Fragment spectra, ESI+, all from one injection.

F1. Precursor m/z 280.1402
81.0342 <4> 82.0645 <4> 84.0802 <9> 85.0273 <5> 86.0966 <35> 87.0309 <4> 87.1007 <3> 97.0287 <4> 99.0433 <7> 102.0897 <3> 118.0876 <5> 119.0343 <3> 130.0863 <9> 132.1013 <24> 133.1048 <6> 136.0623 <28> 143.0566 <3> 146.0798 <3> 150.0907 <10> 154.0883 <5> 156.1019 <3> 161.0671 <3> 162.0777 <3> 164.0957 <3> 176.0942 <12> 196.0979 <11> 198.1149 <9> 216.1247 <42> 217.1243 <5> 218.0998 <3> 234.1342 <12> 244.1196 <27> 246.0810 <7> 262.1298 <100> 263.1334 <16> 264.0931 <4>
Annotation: Likely formula C11H21NO7 ([M+H]+, ion C11H22NO7+). Estimated probability 0.93. RT = 32 s.
Ranked candidates for C11H21NO7 [M+H]+: N-(1-Deoxy-1-fructosyl)valine, CC(C)C(NCC1(O)OC(CO)C(O)C1O)C(=O)O: 0.22 | CC(C)C(NCC(=O)C(O)C(O)C(O)CO)C(=O)O: 0.12 | N-(1-deoxy-fructopyranos-1-yl)-valine betaine, CC(C)C(NCC1(O)OCC(O)C(O)C1O)C(=O)O: 0.09 | CC(C)C(NC(C=O)C(O)C(O)C(O)CO)C(=O)O: 0.07 | something else: 0.50
Fragment ions: 262.1298: C11H20NO6+ loss of H2O | 244.1196: C11H18NO5+ loss of 2 H2O | 234.1342: C10H20NO5+ loss of CH2O2 | 216.1247: C10H18NO4+ loss of CH2O2 + H2O | 196.0979: C10H14NO3+ loss of CH8O4 | 130.0863: C6H12NO2+ loss of C5H10O5 | 118.0876: C5H12NO2+ loss of C6H10O5 | 86.0966: C5H12N+ loss of C6H10O7 | 84.0802: C5H10N+ loss of C6H12O7

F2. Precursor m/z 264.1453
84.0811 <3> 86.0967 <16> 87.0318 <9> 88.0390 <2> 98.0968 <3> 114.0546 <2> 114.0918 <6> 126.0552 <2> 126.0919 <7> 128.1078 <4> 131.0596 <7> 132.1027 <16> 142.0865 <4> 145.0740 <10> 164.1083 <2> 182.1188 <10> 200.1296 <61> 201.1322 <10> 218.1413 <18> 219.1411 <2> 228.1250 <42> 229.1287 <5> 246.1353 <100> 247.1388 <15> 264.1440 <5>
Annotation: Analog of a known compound (CC(C)CC(NC(C=O)C(O)C(O)C(O)CO)C(=O)O); mass difference -30.0106, -CH2O. Formula C11H21NO6, [M+H]+. The link is tentative. RT = 33 s.
Fragment ions: 264.1440: C11H22NO6+ (precursor) | 246.1353: C11H20NO5+ loss of H2O | 228.1250: C11H18NO4+ loss of 2 H2O | 200.1296: C10H18NO3+ loss of CH2O2 + H2O | 182.1188: C10H16NO2+ loss of CH6O4 | 164.1083: C10H14NO+ loss of CH8O5 | 132.1027: C6H14NO2+ loss of C5H8O4 | 128.1078: C7H14NO+ loss of C4H8O5 | 126.0552: C6H8NO2+ loss of C5H14O4 | 114.0546: C5H8NO2+ loss of C6H14O4 | 98.0968: C6H12N+ loss of C5H10O6 | 88.0390: C3H6NO2+ loss of C8H16O4 | 86.0967: C5H12N+ loss of C6H10O6

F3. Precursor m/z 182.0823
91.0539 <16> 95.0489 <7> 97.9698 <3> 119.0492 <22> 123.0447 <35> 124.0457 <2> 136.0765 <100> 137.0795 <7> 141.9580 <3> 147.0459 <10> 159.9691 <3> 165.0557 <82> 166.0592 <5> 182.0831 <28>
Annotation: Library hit: Tyrosine; C9H11NO3; [M+H]+; NC(Cc1ccc(O)cc1)C(=O)O. Isomers are not excluded. RT = 33 s.
Fragment ions: 182.0831: C9H12NO3+ (precursor) | 165.0557: C9H9O3+ loss of NH3 | 136.0765: C8H10NO+ loss of CH2O2 | 123.0447: C7H7O2+ loss of C2H5NO | 119.0492: C8H7O+ loss of CH5NO2 | 95.0489: C6H7O+ loss of C3H5NO2 | 91.0539: C7H7+ loss of C2H5NO3

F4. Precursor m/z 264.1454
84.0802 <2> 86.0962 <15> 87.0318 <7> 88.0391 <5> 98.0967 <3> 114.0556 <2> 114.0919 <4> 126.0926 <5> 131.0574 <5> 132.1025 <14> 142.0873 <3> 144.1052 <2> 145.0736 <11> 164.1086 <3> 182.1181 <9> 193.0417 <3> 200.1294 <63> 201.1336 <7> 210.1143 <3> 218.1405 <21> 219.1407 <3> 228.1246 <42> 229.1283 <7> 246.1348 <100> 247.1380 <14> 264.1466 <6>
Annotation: Level 3: related to the [M+H]+ ion of a known compound, CC(C)CC(NC(C=O)C(O)C(O)C(O)CO)C(=O)O, with -CH2O (-30.0106 Da). Ion C11H22NO6+, neutral C11H21NO6. The scaffold is a hypothesis. RT = 34 s.
Fragment ions: 264.1466: C11H22NO6+ (precursor) | 246.1348: C11H20NO5+ loss of H2O | 228.1246: C11H18NO4+ loss of 2 H2O | 218.1405: C10H20NO4+ loss of CH2O2 | 210.1143: C11H16NO3+ loss of 3 H2O | 200.1294: C10H18NO3+ loss of CH2O2 + H2O | 182.1181: C10H16NO2+ loss of CH6O4 | 164.1086: C10H14NO+ loss of CH8O5 | 132.1025: C6H14NO2+ loss of C5H8O4 | 114.0556: C5H8NO2+ loss of C6H14O4 | 98.0967: C6H12N+ loss of C5H10O6 | 88.0391: C3H6NO2+ loss of C8H16O4 | 86.0962: C5H12N+ loss of C6H10O6

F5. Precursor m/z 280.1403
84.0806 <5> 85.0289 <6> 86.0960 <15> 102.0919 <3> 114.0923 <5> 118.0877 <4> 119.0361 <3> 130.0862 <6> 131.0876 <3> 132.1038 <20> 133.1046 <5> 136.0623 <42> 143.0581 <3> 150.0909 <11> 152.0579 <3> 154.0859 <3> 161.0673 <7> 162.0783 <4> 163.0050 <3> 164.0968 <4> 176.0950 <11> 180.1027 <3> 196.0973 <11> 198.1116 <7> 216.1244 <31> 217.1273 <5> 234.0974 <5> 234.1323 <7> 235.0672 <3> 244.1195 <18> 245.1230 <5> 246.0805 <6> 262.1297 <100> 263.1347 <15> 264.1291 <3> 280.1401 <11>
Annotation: Likely formula C11H21NO7 ([M+H]+, ion C11H22NO7+). Likely class: Carboxylic acids and derivatives. Estimated probability 0.92. RT = 34 s.
Ranked candidates for C11H21NO7 [M+H]+: N-(1-Deoxy-1-fructosyl)valine, CC(C)C(NCC1(O)OC(CO)C(O)C1O)C(=O)O: 0.22 | CC(C)C(NCC(=O)C(O)C(O)C(O)CO)C(=O)O: 0.12 | N-(1-deoxy-fructopyranos-1-yl)-valine betaine, CC(C)C(NCC1(O)OCC(O)C(O)C1O)C(=O)O: 0.09 | CC(C)C(NC(C=O)C(O)C(O)C(O)CO)C(=O)O: 0.07 | something else: 0.50
Fragment ions: 280.1401: C11H22NO7+ (precursor) | 262.1297: C11H20NO6+ loss of H2O | 244.1195: C11H18NO5+ loss of 2 H2O | 234.0974: C9H16NO6+ loss of C2H6O | 216.1244: C10H18NO4+ loss of CH2O2 + H2O | 196.0973: C10H14NO3+ loss of CH8O4 | 130.0862: C6H12NO2+ loss of C5H10O5 | 118.0877: C5H12NO2+ loss of C6H10O5 | 114.0923: C6H12NO+ loss of C5H10O6 | 86.0960: C5H12N+ loss of C6H10O7 | 85.0289: C4H5O2+ loss of C7H17NO5 | 84.0806: C5H10N+ loss of C6H12O7

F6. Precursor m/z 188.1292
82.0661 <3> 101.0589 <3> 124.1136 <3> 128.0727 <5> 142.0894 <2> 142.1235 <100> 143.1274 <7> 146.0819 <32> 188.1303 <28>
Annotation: Likely formula C9H17NO3 ([M+H]+, ion C9H18NO3+). Estimated probability 0.97. RT = 38 s.
Fragment ions: 188.1303: C9H18NO3+ (precursor) | 146.0819: C6H12NO3+ loss of C3H6 | 142.1235: C8H16NO+ loss of CH2O2

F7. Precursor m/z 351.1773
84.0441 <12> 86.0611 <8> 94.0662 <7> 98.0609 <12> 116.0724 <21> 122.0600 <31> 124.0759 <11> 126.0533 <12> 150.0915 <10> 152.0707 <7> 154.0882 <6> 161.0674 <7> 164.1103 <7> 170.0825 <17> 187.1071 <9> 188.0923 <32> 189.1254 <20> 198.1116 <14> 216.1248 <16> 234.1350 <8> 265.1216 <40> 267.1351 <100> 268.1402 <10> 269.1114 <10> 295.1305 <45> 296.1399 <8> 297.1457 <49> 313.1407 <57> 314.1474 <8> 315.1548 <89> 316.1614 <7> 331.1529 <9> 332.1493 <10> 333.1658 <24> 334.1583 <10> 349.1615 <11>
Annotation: Best ion formula, uncertain: C14H27N2O8+. Estimated probability 0.63. RT = 39 s.
Fragment ions: 333.1658: C14H25N2O7+ loss of H2O | 315.1548: C14H23N2O6+ loss of 2 H2O | 297.1457: C14H21N2O5+ loss of 3 H2O | 267.1351: C13H19N2O4+ loss of CH8O4 | 234.1350: C10H20NO5+ loss of C4H7NO3 | 216.1248: C10H18NO4+ loss of C4H9NO4 | 188.0923: C8H14NO4+ loss of C6H13NO4 | 170.0825: C8H12NO3+ loss of C6H15NO5 | 152.0707: C8H10NO2+ loss of C6H17NO6 | 150.0915: C9H12NO+ | 124.0759: C7H10NO+ | 122.0600: C7H8NO+ | 98.0609: C5H8NO+ | 94.0662: C6H8N+ | 86.0611: C4H8NO+ | 84.0441: C4H6NO+

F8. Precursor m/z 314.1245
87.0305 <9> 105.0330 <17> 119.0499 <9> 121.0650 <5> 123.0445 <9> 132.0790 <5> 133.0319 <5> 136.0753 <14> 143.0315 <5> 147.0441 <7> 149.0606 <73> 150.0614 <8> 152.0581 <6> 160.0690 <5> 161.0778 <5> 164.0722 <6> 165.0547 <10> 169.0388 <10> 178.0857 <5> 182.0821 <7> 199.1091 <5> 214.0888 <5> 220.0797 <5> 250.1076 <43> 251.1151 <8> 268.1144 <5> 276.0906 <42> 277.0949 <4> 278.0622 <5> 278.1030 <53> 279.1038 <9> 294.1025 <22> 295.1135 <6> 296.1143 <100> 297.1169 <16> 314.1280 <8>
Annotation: Likely formula C14H19NO7 ([M+H]+, ion C14H20NO7+). Likely class: Carboxylic acids and derivatives. Estimated probability 0.96. RT = 40 s.
Ranked candidates for C14H19NO7 [M+H]+: O=C(O)C(Cc1ccc(O)cc1)NCC1(O)OCC(O)C1O (in silico): 0.13 | O=C(O)C(Cc1ccc(O)cc1)NCC(=O)C(O)C(O)CO (in silico): 0.03 | something else: 0.84
Fragment ions: 314.1280: C14H20NO7+ (precursor) | 296.1143: C14H18NO6+ loss of H2O | 278.1030: C14H16NO5+ loss of 2 H2O | 250.1076: C13H16NO4+ loss of CH2O2 + H2O | 182.0821: C9H12NO3+ loss of C5H8O4 | 165.0547: C9H9O3+ loss of C5H11NO4 | 164.0722: C9H10NO2+ loss of C5H10O5 | 149.0606: C9H9O2+ loss of C5H11NO5 | 147.0441: C9H7O2+ loss of C5H13NO5 | 136.0753: C8H10NO+ loss of C6H10O6 | 123.0445: C7H7O2+ loss of C7H13NO5 | 121.0650: C8H9O+ loss of C6H11NO6 | 119.0499: C8H7O+ loss of C6H13NO6 | 105.0330: C7H5O+

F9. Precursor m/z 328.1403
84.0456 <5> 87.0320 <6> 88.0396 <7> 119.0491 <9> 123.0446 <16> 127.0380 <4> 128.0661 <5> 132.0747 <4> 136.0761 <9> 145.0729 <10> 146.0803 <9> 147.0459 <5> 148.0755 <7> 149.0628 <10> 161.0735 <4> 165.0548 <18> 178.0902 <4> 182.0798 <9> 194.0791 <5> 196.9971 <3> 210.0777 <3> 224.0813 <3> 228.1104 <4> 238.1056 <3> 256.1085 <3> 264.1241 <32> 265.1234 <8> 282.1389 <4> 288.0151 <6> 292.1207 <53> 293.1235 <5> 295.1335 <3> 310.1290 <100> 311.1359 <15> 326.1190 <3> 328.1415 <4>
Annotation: Ion formula C15H22NO7+; adduct and structure open. Estimated probability 0.97. RT = 44 s.
Fragment ions: 328.1415: C15H22NO7+ (precursor) | 311.1359: C15H21NO6+• | 310.1290: C15H20NO6+ loss of H2O | 292.1207: C15H18NO5+ loss of 2 H2O | 264.1241: C14H18NO4+ loss of CH2O2 + H2O | 165.0548: C9H9O3+ loss of C6H13NO4 | 148.0755: C9H10NO+ loss of C6H12O6 | 136.0761: C8H10NO+ loss of C7H12O6 | 123.0446: C7H7O2+ | 119.0491: C8H7O+ | 88.0396: C3H6NO2+ | 84.0456: C4H6NO+

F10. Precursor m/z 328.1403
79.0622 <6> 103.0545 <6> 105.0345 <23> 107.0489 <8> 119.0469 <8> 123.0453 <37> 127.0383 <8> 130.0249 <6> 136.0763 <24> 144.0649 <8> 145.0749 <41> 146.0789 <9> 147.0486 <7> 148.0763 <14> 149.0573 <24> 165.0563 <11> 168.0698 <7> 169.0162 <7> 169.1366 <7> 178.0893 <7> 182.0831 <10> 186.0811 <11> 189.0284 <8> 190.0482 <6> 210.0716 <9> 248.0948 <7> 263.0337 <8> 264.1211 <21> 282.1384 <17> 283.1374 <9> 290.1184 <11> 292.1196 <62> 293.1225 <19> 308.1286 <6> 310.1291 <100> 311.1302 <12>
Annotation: Ion formula C15H22NO7+; adduct and structure open. Estimated probability 0.95. RT = 46 s.
Fragment ions: 310.1291: C15H20NO6+ loss of H2O | 292.1196: C15H18NO5+ loss of 2 H2O | 165.0563: C9H9O3+ loss of C6H13NO4 | 148.0763: C9H10NO+ loss of C6H12O6 | 136.0763: C8H10NO+ loss of C7H12O6 | 123.0453: C7H7O2+ | 107.0489: C7H7O+ | 105.0345: C7H5O+ | 103.0545: C8H7+

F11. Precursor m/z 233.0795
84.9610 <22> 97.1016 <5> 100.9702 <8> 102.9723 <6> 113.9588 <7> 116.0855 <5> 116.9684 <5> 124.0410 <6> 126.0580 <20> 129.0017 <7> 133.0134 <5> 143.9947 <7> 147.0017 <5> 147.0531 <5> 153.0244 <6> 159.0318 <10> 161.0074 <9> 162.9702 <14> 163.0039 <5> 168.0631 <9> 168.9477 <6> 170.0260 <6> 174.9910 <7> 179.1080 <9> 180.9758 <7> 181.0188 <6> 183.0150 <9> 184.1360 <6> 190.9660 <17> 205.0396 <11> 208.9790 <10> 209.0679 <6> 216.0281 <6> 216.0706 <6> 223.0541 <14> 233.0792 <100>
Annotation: Unknown. RT = 52 s

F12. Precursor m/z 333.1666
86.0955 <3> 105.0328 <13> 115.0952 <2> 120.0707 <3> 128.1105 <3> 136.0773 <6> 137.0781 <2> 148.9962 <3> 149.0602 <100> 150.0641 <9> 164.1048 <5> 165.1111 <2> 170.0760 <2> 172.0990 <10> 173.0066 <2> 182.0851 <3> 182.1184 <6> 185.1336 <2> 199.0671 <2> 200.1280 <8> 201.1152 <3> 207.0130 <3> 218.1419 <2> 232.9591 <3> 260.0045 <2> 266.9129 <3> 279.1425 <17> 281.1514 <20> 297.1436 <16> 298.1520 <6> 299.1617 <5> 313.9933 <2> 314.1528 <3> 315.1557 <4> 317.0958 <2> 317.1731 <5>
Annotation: No confident match or formula. RT = 53 s

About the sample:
Species: Homo sapiens
MS platform: maXis
Study design: Fecal metabolomics of infants, comparing those who responded to rotavirus vaccine with those who did not. Stool extracts were profiled by untargeted LC-MS/MS alongside blanks and pooled QC samples.
Material: stool
Treatment: antibiotic use: Never
Cesarean delivery: No
Extract: 90% ethanol
Clinical group: rotavirus vaccine non-responder
Title: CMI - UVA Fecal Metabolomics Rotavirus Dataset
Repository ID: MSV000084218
